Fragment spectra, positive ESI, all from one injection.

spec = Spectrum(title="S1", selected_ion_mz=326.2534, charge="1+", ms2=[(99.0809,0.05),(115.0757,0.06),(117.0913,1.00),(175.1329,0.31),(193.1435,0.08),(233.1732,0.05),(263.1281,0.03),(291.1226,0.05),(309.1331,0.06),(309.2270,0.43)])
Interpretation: C15H36NO6+; most likely C15H32O6 as [M+NH4]+. No structure assigned. Likely class: Organooxygen compounds. Eluted at 5.4 min.
Peak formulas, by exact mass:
- m/z 309.2270 C15H33O6+ loss of NH3
- m/z 193.1435 C9H21O4+
- m/z 175.1329 C9H19O3+
- m/z 117.0913 C6H13O2+
- m/z 115.0757 C6H11O2+
- m/z 99.0809 C6H11O+

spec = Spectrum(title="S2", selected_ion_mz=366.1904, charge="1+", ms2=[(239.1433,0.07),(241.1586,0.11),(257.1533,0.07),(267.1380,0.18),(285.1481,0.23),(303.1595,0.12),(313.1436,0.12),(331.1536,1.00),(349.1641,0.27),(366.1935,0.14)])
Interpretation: The ion is C19H28NO6+. Eluted at 5.9 min.
Peak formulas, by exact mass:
- m/z 366.1935 C19H28NO6+ (precursor)
- m/z 331.1536 C19H23O5+ loss of H2O + NH3
- m/z 313.1436 C19H21O4+ loss of 2 H2O + NH3
- m/z 303.1595 C18H23O4+ loss of CH5NO2
- m/z 285.1481 C18H21O3+ loss of CH7NO3
- m/z 267.1380 C18H19O2+ loss of CH9NO4
- m/z 257.1533 C17H21O2+
- m/z 241.1586 C17H21O+
- m/z 239.1433 C17H19O+

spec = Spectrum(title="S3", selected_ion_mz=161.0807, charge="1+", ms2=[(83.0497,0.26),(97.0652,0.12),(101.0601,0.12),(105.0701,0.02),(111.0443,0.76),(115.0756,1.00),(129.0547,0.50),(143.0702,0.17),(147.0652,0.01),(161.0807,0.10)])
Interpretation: The ion is C7H13O4+. Eluted at 5.6 min.
Peak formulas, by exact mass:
- m/z 161.0807 C7H13O4+ (precursor)
- m/z 143.0702 C7H11O3+ loss of H2O
- m/z 129.0547 C6H9O3+ loss of CH4O
- m/z 115.0756 C6H11O2+ loss of CH2O2
- m/z 111.0443 C6H7O2+ loss of CH6O2
- m/z 101.0601 C5H9O2+ loss of C2H4O2
- m/z 97.0652 C6H9O+ loss of CH2O2 + H2O
- m/z 83.0497 C5H7O+ loss of C2H6O3

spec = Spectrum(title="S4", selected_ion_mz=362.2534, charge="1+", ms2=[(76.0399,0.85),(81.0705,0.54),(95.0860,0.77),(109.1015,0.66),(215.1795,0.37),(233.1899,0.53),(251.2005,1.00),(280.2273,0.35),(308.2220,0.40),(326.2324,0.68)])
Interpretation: C18H36NO6+; most likely C18H35NO6 as [M+H]+. No structure assigned. Likely class: Carboxylic acids and derivatives. Eluted at 5.5 min.
Peak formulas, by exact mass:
- m/z 326.2324 C18H32NO4+ loss of 2 H2O
- m/z 308.2220 C18H30NO3+ loss of 3 H2O
- m/z 280.2273 C17H30NO2+ loss of CH6O4
- m/z 251.2005 C16H27O2+
- m/z 233.1899 C16H25O+
- m/z 215.1795 C16H23+
- m/z 109.1015 C8H13+
- m/z 95.0860 C7H11+
- m/z 81.0705 C6H9+
- m/z 76.0399 C2H6NO2+
Candidates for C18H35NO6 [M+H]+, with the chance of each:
- O=C(O)CNC(=O)CCCCCCCC(O)C(O)CCCCCCO (in silico), p=16%
- not listed, p=84%

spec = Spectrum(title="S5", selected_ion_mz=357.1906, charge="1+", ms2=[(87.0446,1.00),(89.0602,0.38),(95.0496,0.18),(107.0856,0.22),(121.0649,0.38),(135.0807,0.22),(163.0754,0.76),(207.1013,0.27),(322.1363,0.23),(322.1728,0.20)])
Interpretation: The ion is C18H29O7+. This ion alone may not settle the call. Eluted at 5.8 min.
Peak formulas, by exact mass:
- m/z 207.1013 C12H15O3+
- m/z 163.0754 C10H11O2+
- m/z 135.0807 C9H11O+
- m/z 121.0649 C8H9O+
- m/z 107.0856 C8H11+
- m/z 95.0496 C6H7O+
- m/z 89.0602 C4H9O2+
- m/z 87.0446 C4H7O2+

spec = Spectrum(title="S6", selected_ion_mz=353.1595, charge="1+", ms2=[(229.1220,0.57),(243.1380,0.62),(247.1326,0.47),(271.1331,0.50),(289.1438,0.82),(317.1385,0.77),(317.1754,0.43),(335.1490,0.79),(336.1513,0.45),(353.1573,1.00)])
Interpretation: Unassigned. Eluted at 5.7 min.

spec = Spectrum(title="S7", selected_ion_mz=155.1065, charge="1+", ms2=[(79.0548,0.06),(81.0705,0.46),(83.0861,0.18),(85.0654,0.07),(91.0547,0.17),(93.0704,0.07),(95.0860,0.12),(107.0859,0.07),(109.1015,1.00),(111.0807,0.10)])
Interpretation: The ion is C9H15O2+. Eluted at 5.8 min.
Peak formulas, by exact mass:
- m/z 111.0807 C7H11O+ loss of C2H4O
- m/z 109.1015 C8H13+ loss of CH2O2
- m/z 107.0859 C8H11+ loss of CH4O2
- m/z 95.0860 C7H11+ loss of C2H4O2
- m/z 93.0704 C7H9+ loss of C2H6O2
- m/z 91.0547 C7H7+ loss of C2H8O2
- m/z 85.0654 C5H9O+ loss of C4H6O
- m/z 83.0861 C6H11+ loss of C3H4O2
- m/z 81.0705 C6H9+ loss of C3H6O2
- m/z 79.0548 C6H7+ loss of C3H8O2

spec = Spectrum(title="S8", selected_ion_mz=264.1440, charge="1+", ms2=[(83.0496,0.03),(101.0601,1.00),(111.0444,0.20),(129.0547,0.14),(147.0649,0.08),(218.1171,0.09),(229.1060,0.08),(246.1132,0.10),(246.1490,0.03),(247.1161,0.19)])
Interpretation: C11H22NO6+; most likely C11H18O6 as [M+NH4]+. No structure assigned. Eluted at 5.8 min.
Peak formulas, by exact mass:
- m/z 147.0649 C6H11O4+
- m/z 129.0547 C6H9O3+
- m/z 111.0444 C6H7O2+
- m/z 101.0601 C5H9O2+

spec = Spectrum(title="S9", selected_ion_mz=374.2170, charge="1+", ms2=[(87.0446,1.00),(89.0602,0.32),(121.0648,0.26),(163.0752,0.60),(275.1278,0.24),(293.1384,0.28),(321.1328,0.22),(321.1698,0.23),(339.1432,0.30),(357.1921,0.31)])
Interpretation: C18H32NO7+; most likely C18H28O7 as [M+NH4]+. No structure assigned. Eluted at 5.8 min.
Peak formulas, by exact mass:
- m/z 357.1921 C18H29O7+ loss of NH3
- m/z 321.1698 C18H25O5+ loss of 2 H2O + NH3
- m/z 293.1384 C16H21O5+ loss of C2H11NO2
- m/z 275.1278 C16H19O4+ loss of C2H13NO3
- m/z 163.0752 C10H11O2+
- m/z 121.0648 C8H9O+
- m/z 89.0602 C4H9O2+
- m/z 87.0446 C4H7O2+

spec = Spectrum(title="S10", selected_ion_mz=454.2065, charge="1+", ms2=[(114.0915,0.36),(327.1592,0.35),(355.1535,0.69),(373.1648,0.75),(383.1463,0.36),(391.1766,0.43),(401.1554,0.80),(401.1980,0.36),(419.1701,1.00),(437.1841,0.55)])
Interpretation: The ion is C22H32NO9+. Likely class: Prenol lipids. Eluted at 5.7 min.
Peak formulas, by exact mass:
- m/z 419.1701 C22H27O8+ loss of H2O + NH3
- m/z 391.1766 C21H27O7+ loss of CH5NO2
- m/z 373.1648 C21H25O6+ loss of CH7NO3
- m/z 327.1592 C20H23O4+

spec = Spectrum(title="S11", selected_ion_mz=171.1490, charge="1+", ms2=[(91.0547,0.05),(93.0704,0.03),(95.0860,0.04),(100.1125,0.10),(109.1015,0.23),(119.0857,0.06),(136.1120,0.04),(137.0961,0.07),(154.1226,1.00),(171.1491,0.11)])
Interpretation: C9H19N2O+; most likely C9H18N2O as [M+H]+. No structure assigned. Eluted at 5.8 min.
Peak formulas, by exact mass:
- m/z 171.1491 C9H19N2O+ (precursor)
- m/z 154.1226 C9H16NO+ loss of NH3
- m/z 136.1120 C9H14N+ loss of H2O + NH3
- m/z 109.1015 C8H13+ loss of CH6N2O
- m/z 100.1125 C6H14N+ loss of C3H5NO
- m/z 95.0860 C7H11+ loss of C2H8N2O
- m/z 91.0547 C7H7+ loss of C2H12N2O
Candidates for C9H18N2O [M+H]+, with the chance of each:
- 2-[1-(aminomethyl)cyclohexyl]acetamide, NCC1(CC(N)=O)CCCCC1, p=18%
- 7-(3-aminopropyl)azepan-2-one, NCCCC1CCCCC(=O)N1, p=3%
- not listed, p=79%

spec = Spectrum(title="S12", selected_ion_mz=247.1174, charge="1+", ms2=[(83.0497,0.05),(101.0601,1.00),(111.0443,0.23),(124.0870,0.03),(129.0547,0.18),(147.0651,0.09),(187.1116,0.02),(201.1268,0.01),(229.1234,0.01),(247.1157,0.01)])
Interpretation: Tentative composition C11H19O6+. Eluted at 5.8 min.
Peak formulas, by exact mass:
- m/z 247.1157 C11H19O6+ (precursor)
- m/z 147.0651 C6H11O4+
- m/z 129.0547 C6H9O3+
- m/z 111.0443 C6H7O2+
- m/z 101.0601 C5H9O2+
- m/z 83.0497 C5H7O+

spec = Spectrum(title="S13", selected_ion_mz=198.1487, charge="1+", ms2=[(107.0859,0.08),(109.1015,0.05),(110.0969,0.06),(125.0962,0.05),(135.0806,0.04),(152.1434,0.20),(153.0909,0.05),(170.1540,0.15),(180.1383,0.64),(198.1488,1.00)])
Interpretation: The ion is C11H20NO2+. Eluted at 5.5 min.
Peak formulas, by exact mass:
- m/z 198.1488 C11H20NO2+ (precursor)
- m/z 180.1383 C11H18NO+ loss of H2O
- m/z 170.1540 C10H20NO+ loss of CO
- m/z 153.0909 C9H13O2+ loss of C2H7N
- m/z 152.1434 C10H18N+ loss of CH2O2
- m/z 135.0806 C9H11O+ loss of C2H9NO
- m/z 125.0962 C8H13O+ loss of C3H7NO
- m/z 110.0969 C7H12N+ loss of C4H8O2
- m/z 109.1015 C8H13+ loss of C3H7NO2
- m/z 107.0859 C8H11+ loss of C3H9NO2

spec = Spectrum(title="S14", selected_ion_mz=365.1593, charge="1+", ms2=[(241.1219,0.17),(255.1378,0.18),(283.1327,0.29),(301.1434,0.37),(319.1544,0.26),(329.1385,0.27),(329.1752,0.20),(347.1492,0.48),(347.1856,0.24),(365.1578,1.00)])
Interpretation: Unknown. Eluted at 5.5 min.

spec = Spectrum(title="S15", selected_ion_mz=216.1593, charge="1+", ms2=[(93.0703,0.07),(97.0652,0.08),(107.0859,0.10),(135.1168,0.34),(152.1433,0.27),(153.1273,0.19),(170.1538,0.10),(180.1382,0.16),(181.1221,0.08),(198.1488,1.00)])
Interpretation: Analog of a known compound (CCCC(C)CC(CN)CC(=O)O); mass difference +27.9949, +CO. 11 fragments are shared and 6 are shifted. Formula C11H21NO3, [M+H]+. Treat the relationship as a lead only. Eluted at 5.8 min.
Peak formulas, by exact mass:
- m/z 198.1488 C11H20NO2+ loss of H2O
- m/z 181.1221 C11H17O2+ loss of H2O + NH3
- m/z 180.1382 C11H18NO+ loss of 2 H2O
- m/z 170.1538 C10H20NO+ loss of CH2O2
- m/z 153.1273 C10H17O+ loss of CH5NO2
- m/z 152.1433 C10H18N+ loss of CH2O2 + H2O
- m/z 135.1168 C10H15+ loss of CH7NO3
- m/z 107.0859 C8H11+
- m/z 97.0652 C6H9O+
- m/z 93.0703 C7H9+

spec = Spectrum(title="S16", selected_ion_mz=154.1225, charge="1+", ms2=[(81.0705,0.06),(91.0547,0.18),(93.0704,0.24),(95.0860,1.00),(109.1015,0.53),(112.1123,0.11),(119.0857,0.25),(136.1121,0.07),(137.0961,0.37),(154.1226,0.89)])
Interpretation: The ion is C9H16NO+. Eluted at 5.8 min.
Peak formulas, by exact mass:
- m/z 154.1226 C9H16NO+ (precursor)
- m/z 137.0961 C9H13O+ loss of NH3
- m/z 136.1121 C9H14N+ loss of H2O
- m/z 119.0857 C9H11+ loss of H2O + NH3
- m/z 112.1123 C7H14N+ loss of C2H2O
- m/z 109.1015 C8H13+ loss of CH3NO
- m/z 95.0860 C7H11+ loss of C2H5NO
- m/z 93.0704 C7H9+ loss of C2H7NO
- m/z 91.0547 C7H7+ loss of C2H9NO
- m/z 81.0705 C6H9+ loss of C3H7NO

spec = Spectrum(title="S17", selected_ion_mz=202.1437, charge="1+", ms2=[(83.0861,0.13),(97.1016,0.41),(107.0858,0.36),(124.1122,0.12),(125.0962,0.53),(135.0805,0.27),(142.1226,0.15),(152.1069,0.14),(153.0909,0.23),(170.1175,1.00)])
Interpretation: C10H20NO3+; most likely C10H19NO3 as [M+H]+. No structure assigned. Likely class: Fatty Acyls. Eluted at 5.5 min.
Peak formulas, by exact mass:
- m/z 170.1175 C9H16NO2+ loss of CH4O
- m/z 153.0909 C9H13O2+ loss of CH7NO
- m/z 152.1069 C9H14NO+ loss of CH6O2
- m/z 142.1226 C8H16NO+ loss of C2H4O2
- m/z 135.0805 C9H11O+ loss of CH9NO2
- m/z 125.0962 C8H13O+ loss of C2H7NO2
- m/z 124.1122 C8H14N+ loss of C2H6O3
- m/z 107.0858 C8H11+ loss of C2H9NO3
- m/z 97.1016 C7H13+
- m/z 83.0861 C6H11+
Candidates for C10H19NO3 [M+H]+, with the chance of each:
- methyl 9-amino-9-oxononanoate, COC(=O)CCCCCCCC(N)=O, p=42%
- 10-amino-10-oxodecanoic acid, NC(=O)CCCCCCCCC(=O)O, p=3%
- 8-amino-3,6-dimethyl-8-oxooctanoic acid, CC(CCC(C)CC(=O)O)CC(N)=O, p=3%
- not listed, p=52%

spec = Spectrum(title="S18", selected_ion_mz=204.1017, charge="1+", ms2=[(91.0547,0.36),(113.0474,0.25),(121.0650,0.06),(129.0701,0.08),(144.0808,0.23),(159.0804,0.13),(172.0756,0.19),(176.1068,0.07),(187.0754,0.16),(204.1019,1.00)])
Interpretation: The ion is C12H14NO2+. Eluted at 5.9 min.
Peak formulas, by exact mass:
- m/z 204.1019 C12H14NO2+ (precursor)
- m/z 187.0754 C12H11O2+ loss of NH3
- m/z 176.1068 C11H14NO+ loss of CO
- m/z 172.0756 C11H10NO+ loss of CH4O
- m/z 159.0804 C11H11O+ loss of CH3NO
- m/z 144.0808 C10H10N+ loss of C2H4O2
- m/z 129.0701 C10H9+ loss of C2H5NO2
- m/z 121.0650 C8H9O+ loss of C4H5NO
- m/z 91.0547 C7H7+

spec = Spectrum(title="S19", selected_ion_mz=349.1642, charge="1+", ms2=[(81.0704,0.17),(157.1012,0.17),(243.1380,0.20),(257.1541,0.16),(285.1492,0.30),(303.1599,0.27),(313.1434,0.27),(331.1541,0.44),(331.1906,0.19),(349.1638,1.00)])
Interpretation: The ion is C19H25O6+. Eluted at 5.9 min.
Peak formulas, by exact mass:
- m/z 349.1638 C19H25O6+ (precursor)
- m/z 331.1541 C19H23O5+ loss of H2O
- m/z 313.1434 C19H21O4+ loss of 2 H2O
- m/z 303.1599 C18H23O4+ loss of CH2O2
- m/z 285.1492 C18H21O3+ loss of CH2O2 + H2O
- m/z 257.1541 C17H21O2+ loss of C2H4O4
- m/z 243.1380 C16H19O2+
- m/z 157.1012 C12H13+
- m/z 81.0704 C6H9+

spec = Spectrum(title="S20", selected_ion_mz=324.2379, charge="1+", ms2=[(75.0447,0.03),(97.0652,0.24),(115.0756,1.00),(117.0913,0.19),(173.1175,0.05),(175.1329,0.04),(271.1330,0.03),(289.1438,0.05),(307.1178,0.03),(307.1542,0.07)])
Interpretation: C15H34NO6+; most likely C15H30O6 as [M+NH4]+. No structure assigned. Eluted at 5.5 min.
Peak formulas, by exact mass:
- m/z 173.1175 C9H17O3+
- m/z 117.0913 C6H13O2+
- m/z 115.0756 C6H11O2+
- m/z 97.0652 C6H9O+

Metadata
Source given for the study: environmental samples
Instrument: Q Exactive
Preparation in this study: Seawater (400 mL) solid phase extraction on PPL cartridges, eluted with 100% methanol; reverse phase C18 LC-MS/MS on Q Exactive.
Run details: depth (m): 10; extract: solid phase extraction (PPL), methanol elution; material: seawater dissolved organic matter; setting: reef; method: C18 reverse phase, Q Exactive
Study: DOM samples from Aruba 2019
Keywords: dissolved organic matter
